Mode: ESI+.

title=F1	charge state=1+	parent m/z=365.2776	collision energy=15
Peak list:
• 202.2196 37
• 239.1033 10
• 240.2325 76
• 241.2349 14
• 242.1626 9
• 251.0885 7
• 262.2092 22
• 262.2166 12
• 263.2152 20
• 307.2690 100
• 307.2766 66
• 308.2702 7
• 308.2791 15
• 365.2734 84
Lauramidopropyl betaine, CCCCCCCCCCCC(=O)NCCC[N+](C)(C)CC(=O)[O-] or a close isomer (C19H38N2O3, [M+Na]+). (p = 0.95). It comes off at 599 s.
Annotated peaks: m/z 240.2325 C15H30NO+; m/z 262.2166 C17H28NO+; m/z 307.2690 C17H36N2NaO+ (C2H2O2 lost); m/z 307.2766 C19H35N2O+ (H3NaO2 lost); m/z 365.2734 precursor
Structure candidates for C19H38N2O3 [M+Na]+, most likely first: Lauramidopropyl betaine, CCCCCCCCCCCC(=O)NCCC[N+](C)(C)CC(=O)[O-], p=0.95; not listed, p=0.05

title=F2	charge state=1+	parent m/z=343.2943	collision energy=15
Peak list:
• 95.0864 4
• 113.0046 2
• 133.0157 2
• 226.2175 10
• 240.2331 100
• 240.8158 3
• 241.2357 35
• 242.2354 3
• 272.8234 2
Composition C19H39N2O3+; not identified further. (p = 1.00). It comes off at 601 s.
Annotated peaks: m/z 226.2175 C14H28NO+; m/z 240.2331 C15H30NO+

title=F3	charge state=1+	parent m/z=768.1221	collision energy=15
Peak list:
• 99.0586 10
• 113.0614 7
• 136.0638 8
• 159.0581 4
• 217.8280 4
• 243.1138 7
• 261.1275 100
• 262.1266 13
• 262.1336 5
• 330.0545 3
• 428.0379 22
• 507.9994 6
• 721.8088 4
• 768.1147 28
Coenzyme a, CC(C)(COP(=O)(O)OP(=O)(O)OCC1OC(n2cnc3c(N)ncnc32)C(O)C1OP(=O)(O)O)C(O)C(=O)NCCC(=O)NCCS or a close isomer (C21H36N7O16P3S, [M+H]+). (p = 0.92). It comes off at 696 s.
Structure candidates for C21H36N7O16P3S [M+H]+, most likely first: Coenzyme a, CC(C)(COP(=O)(O)OP(=O)(O)OCC1OC(n2cnc3c(N)ncnc32)C(O)C1OP(=O)(O)O)C(O)C(=O)NCCC(=O)NCCS, p=0.48; not listed, p=0.52

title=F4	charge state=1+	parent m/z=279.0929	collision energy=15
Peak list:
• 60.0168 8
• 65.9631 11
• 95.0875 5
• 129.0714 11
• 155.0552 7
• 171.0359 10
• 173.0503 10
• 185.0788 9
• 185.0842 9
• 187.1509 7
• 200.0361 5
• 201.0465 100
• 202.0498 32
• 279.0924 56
[M+H]+ of C18H15OP: Triphenylphosphine oxide, O=P(c1ccccc1)(c1ccccc1)c1ccccc1. (p = 1.00). It comes off at 789 s.
Annotated peaks: m/z 201.0465 C12H10OP+ from *P(=O)(c1ccccc1)c1ccccc1; m/z 279.0924 precursor
Structure candidates for C18H15OP [M+H]+, most likely first: Triphenylphosphine oxide, O=P(c1ccccc1)(c1ccccc1)c1ccccc1, p=1.00; not listed, p=0.00

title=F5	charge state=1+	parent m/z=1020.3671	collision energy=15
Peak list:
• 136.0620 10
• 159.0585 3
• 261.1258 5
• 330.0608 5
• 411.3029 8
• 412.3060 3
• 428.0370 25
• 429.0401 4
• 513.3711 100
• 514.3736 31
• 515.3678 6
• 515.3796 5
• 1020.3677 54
Composition C38H69N7O17P3S+; not identified further. (p = 0.98). It comes off at 720 s.

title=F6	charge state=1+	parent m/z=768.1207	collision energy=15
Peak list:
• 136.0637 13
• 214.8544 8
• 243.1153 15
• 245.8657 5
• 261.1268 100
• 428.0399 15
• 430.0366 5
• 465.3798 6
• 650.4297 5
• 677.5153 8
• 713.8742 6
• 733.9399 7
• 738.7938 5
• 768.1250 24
Coenzyme a, CC(C)(COP(=O)(O)OP(=O)(O)OCC1OC(n2cnc3c(N)ncnc32)C(O)C1OP(=O)(O)O)C(O)C(=O)NCCC(=O)NCCS or a close isomer (C21H36N7O16P3S, [M+H]+). (p = 1.00). It comes off at 706 s.
Structure candidates for C21H36N7O16P3S [M+H]+, most likely first: Coenzyme a, CC(C)(COP(=O)(O)OP(=O)(O)OCC1OC(n2cnc3c(N)ncnc32)C(O)C1OP(=O)(O)O)C(O)C(=O)NCCC(=O)NCCS, p=0.34; CC(C)(COP(=O)(O)OP(=O)(O)OCC1OC(n2cnc3c(N)ncnc32)C(OP(=O)(O)O)C1O)C(O)C(=O)NCCC(=O)NCCS, p=0.25; CC(C)(CC(O)C(=O)NCCC(=O)NCCS)OP(=O)(O)OP(=O)(O)OCC1OC(n2cnc3c(N)ncnc32)C(O)C1OP(=O)(O)O, p=0.11; CC(C)(COP(=O)(OCC1OC(n2cnc3c(N)ncnc32)C(O)C1OP(=O)(O)O)OP(=O)(O)O)C(O)C(=O)NCCC(=O)NCCS, p=0.06; not listed, p=0.24

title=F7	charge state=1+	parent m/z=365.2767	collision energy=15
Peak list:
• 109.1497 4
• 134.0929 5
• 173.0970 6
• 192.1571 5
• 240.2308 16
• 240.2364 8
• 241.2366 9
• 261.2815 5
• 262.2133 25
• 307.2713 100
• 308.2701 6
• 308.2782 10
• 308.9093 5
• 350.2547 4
Lauramidopropyl betaine, CCCCCCCCCCCC(=O)NCCC[N+](C)(C)CC(=O)[O-] or a close isomer (C19H38N2O3, [M+Na]+). (p = 0.90). It comes off at 619 s.
Annotated peaks: m/z 134.0929 C7H13NNa+; m/z 173.0970 C12H13O+; m/z 192.1571 C9H22NO3+; m/z 240.2308 C15H30NO+
Structure candidates for C19H38N2O3 [M+Na]+, most likely first: Lauramidopropyl betaine, CCCCCCCCCCCC(=O)NCCC[N+](C)(C)CC(=O)[O-], p=0.90; not listed, p=0.10

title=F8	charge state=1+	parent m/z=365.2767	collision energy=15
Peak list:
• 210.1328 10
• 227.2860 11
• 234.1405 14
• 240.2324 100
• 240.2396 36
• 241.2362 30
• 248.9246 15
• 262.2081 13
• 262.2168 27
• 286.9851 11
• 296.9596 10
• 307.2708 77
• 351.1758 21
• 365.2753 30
Lauramidopropyl betaine, CCCCCCCCCCCC(=O)NCCC[N+](C)(C)CC(=O)[O-] or a close isomer (C19H38N2O3, [M+Na]+). (p = 1.00). It comes off at 619 s.
Annotated peaks: m/z 240.2324 C15H30NO+; m/z 262.2168 C17H28NO+; m/z 365.2753 precursor
Structure candidates for C19H38N2O3 [M+Na]+, most likely first: Lauramidopropyl betaine, CCCCCCCCCCCC(=O)NCCC[N+](C)(C)CC(=O)[O-], p=1.00; not listed, p=0.00

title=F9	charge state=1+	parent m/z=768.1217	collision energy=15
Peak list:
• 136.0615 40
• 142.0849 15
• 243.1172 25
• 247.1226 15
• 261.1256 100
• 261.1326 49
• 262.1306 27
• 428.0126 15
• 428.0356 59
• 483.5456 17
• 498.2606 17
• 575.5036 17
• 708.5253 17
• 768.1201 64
Coenzyme a, CC(C)(COP(=O)(O)OP(=O)(O)OCC1OC(n2cnc3c(N)ncnc32)C(O)C1OP(=O)(O)O)C(O)C(=O)NCCC(=O)NCCS or a close isomer (C21H36N7O16P3S, [M+H]+). Likely class: Purine nucleotides. (p = 1.00). It comes off at 871 s.
Structure candidates for C21H36N7O16P3S [M+H]+, most likely first: Coenzyme a, CC(C)(COP(=O)(O)OP(=O)(O)OCC1OC(n2cnc3c(N)ncnc32)C(O)C1OP(=O)(O)O)C(O)C(=O)NCCC(=O)NCCS, p=0.34; CC(C)(COP(=O)(O)OP(=O)(O)OCC1OC(n2cnc3c(N)ncnc32)C(OP(=O)(O)O)C1O)C(O)C(=O)NCCC(=O)NCCS, p=0.23; CC(C)(CC(O)C(=O)NCCC(=O)NCCS)OP(=O)(O)OP(=O)(O)OCC1OC(n2cnc3c(N)ncnc32)C(O)C1OP(=O)(O)O, p=0.13; CC(C)(COP(=O)(OCC1OC(n2cnc3c(N)ncnc32)C(O)C1OP(=O)(O)O)OP(=O)(O)O)C(O)C(=O)NCCC(=O)NCCS, p=0.06; not listed, p=0.24

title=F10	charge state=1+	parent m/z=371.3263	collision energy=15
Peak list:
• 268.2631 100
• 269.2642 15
Composition C21H43N2O3+; not identified further. Likely class: Carboxylic acids and derivatives. (p = 0.99). It comes off at 644 s.
Annotated peaks: m/z 268.2631 C17H34NO+

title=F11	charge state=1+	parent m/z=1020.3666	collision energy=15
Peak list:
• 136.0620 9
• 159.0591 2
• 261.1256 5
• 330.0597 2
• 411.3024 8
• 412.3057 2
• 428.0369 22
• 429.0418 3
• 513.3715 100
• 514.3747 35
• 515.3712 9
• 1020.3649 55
Composition C38H69N7O17P3S+; not identified further. Likely class: Fatty Acyls. (p = 0.98). It comes off at 710 s.

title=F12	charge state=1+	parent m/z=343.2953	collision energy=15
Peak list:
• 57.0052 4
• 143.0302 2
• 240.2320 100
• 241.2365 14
Composition C19H39N2O3+; not identified further. (p = 0.94). It comes off at 620 s.
Annotated peaks: m/z 240.2320 C15H30NO+

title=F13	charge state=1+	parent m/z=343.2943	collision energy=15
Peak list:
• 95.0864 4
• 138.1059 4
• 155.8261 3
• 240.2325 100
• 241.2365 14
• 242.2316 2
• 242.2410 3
Composition C19H39N2O3+; not identified further. Likely class: Carboxylic acids and derivatives. (p = 1.00). It comes off at 601 s.
Annotated peaks: m/z 240.2325 C15H30NO+

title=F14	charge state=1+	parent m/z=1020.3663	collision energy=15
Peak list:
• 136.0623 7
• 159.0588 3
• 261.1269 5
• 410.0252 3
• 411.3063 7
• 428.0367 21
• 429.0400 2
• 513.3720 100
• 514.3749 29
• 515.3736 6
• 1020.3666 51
Composition C38H69N7O17P3S+; not identified further. (p = 0.98). It comes off at 690 s.

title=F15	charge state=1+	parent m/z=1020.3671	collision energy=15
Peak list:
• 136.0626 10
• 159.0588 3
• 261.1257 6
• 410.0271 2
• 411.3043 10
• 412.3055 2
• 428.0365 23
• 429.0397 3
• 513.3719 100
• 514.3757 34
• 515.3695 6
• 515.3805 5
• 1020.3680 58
Composition C38H69N7O17P3S+; not identified further. (p = 0.98). It comes off at 720 s.

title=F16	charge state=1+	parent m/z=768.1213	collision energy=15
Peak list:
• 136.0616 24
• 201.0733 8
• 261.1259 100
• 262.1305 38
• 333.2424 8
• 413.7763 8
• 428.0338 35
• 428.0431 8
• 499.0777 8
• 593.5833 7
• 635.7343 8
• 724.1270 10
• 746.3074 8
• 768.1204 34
Coenzyme a, CC(C)(COP(=O)(O)OP(=O)(O)OCC1OC(n2cnc3c(N)ncnc32)C(O)C1OP(=O)(O)O)C(O)C(=O)NCCC(=O)NCCS or a close isomer (C21H36N7O16P3S, [M+H]+). (p = 1.00). It comes off at 716 s.
Annotated peaks: m/z 724.1270 C20H37N7O14P3S+ (CO2 lost); m/z 768.1204 precursor
Structure candidates for C21H36N7O16P3S [M+H]+, most likely first: Coenzyme a, CC(C)(COP(=O)(O)OP(=O)(O)OCC1OC(n2cnc3c(N)ncnc32)C(O)C1OP(=O)(O)O)C(O)C(=O)NCCC(=O)NCCS, p=0.34; CC(C)(COP(=O)(O)OP(=O)(O)OCC1OC(n2cnc3c(N)ncnc32)C(OP(=O)(O)O)C1O)C(O)C(=O)NCCC(=O)NCCS, p=0.29; CC(C)(CC(O)C(=O)NCCC(=O)NCCS)OP(=O)(O)OP(=O)(O)OCC1OC(n2cnc3c(N)ncnc32)C(O)C1OP(=O)(O)O, p=0.08; CC(C)(COP(=O)(OCC1OC(n2cnc3c(N)ncnc32)C(O)C1OP(=O)(O)O)OP(=O)(O)O)C(O)C(=O)NCCC(=O)NCCS, p=0.04; not listed, p=0.25

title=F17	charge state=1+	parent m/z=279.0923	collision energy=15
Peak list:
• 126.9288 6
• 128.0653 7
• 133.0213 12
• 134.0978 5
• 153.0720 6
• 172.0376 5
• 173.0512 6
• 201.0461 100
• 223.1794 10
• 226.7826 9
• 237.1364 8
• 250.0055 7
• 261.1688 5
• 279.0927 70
[M+H]+ of C18H15OP: Triphenylphosphine oxide, O=P(c1ccccc1)(c1ccccc1)c1ccccc1. (p = 0.95). It comes off at 605 s.
Annotated peaks: m/z 201.0461 C12H10OP+ from *P(=O)(c1ccccc1)c1ccccc1; m/z 279.0927 precursor
Structure candidates for C18H15OP [M+H]+, most likely first: Triphenylphosphine oxide, O=P(c1ccccc1)(c1ccccc1)c1ccccc1, p=0.95; not listed, p=0.05

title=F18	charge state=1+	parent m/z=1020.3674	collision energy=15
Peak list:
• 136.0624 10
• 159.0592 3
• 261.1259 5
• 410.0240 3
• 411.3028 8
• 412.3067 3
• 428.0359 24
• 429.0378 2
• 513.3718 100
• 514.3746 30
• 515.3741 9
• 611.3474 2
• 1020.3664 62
Composition C38H69N7O17P3S+; not identified further. (p = 0.98). It comes off at 700 s.

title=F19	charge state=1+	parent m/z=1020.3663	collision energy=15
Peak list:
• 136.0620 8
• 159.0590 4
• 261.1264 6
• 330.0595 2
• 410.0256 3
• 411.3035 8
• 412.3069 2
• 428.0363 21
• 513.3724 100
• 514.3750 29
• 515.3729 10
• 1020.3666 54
Composition C38H69N7O17P3S+; not identified further. (p = 0.98). It comes off at 689 s.

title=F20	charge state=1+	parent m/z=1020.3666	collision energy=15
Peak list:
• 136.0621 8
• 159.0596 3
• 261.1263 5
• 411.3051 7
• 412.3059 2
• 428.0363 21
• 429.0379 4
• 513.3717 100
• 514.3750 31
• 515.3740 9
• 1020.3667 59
Composition C38H69N7O17P3S+; not identified further. (p = 0.98). It comes off at 710 s.

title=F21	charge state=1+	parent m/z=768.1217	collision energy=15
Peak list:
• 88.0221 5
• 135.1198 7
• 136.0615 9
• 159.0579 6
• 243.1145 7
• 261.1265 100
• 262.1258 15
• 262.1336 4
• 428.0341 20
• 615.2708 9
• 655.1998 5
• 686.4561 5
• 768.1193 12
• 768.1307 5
Coenzyme a, CC(C)(COP(=O)(O)OP(=O)(O)OCC1OC(n2cnc3c(N)ncnc32)C(O)C1OP(=O)(O)O)C(O)C(=O)NCCC(=O)NCCS or a close isomer (C21H36N7O16P3S, [M+H]+). Likely class: Purine nucleotides. (p = 0.91). It comes off at 871 s.
Annotated peaks: m/z 88.0221 C3H6NS+; m/z 768.1193 precursor
Structure candidates for C21H36N7O16P3S [M+H]+, most likely first: Coenzyme a, CC(C)(COP(=O)(O)OP(=O)(O)OCC1OC(n2cnc3c(N)ncnc32)C(O)C1OP(=O)(O)O)C(O)C(=O)NCCC(=O)NCCS, p=0.44; not listed, p=0.56

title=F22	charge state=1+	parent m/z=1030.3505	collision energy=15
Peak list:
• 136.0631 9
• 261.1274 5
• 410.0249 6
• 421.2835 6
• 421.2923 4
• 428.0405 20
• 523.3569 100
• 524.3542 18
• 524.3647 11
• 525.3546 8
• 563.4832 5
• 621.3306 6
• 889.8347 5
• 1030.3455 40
C39H66N7O17P3S, [M+H]+: Linoleoyl-CoA or an isomer (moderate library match). O(P(=O)(O)OCC1OC(n2cnc3c(N)ncnc32)C(O)C1OP(=O)(O)O)P(=O)(O)OCC(C)(C)C(O)C(O)=NCCC(O)=NCCSC(=O)CCCCCCCC=CCC=CCCCCC The spectrum does not place double bonds or branches. It comes off at 638 s.

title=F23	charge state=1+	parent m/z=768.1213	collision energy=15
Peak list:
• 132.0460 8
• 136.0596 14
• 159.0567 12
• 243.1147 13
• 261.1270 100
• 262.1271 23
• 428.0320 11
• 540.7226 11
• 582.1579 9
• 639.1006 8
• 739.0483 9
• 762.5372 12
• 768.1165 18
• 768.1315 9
Coenzyme a, CC(C)(COP(=O)(O)OP(=O)(O)OCC1OC(n2cnc3c(N)ncnc32)C(O)C1OP(=O)(O)O)C(O)C(=O)NCCC(=O)NCCS or a close isomer (C21H36N7O16P3S, [M+H]+). (p = 1.00). It comes off at 717 s.
Structure candidates for C21H36N7O16P3S [M+H]+, most likely first: Coenzyme a, CC(C)(COP(=O)(O)OP(=O)(O)OCC1OC(n2cnc3c(N)ncnc32)C(O)C1OP(=O)(O)O)C(O)C(=O)NCCC(=O)NCCS, p=0.34; CC(C)(COP(=O)(O)OP(=O)(O)OCC1OC(n2cnc3c(N)ncnc32)C(OP(=O)(O)O)C1O)C(O)C(=O)NCCC(=O)NCCS, p=0.24; CC(C)(CC(O)C(=O)NCCC(=O)NCCS)OP(=O)(O)OP(=O)(O)OCC1OC(n2cnc3c(N)ncnc32)C(O)C1OP(=O)(O)O, p=0.11; CC(C)(COP(=O)(OCC1OC(n2cnc3c(N)ncnc32)C(O)C1OP(=O)(O)O)OP(=O)(O)O)C(O)C(=O)NCCC(=O)NCCS, p=0.07; not listed, p=0.24

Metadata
Instrument: Waters SYNAPT G2-S
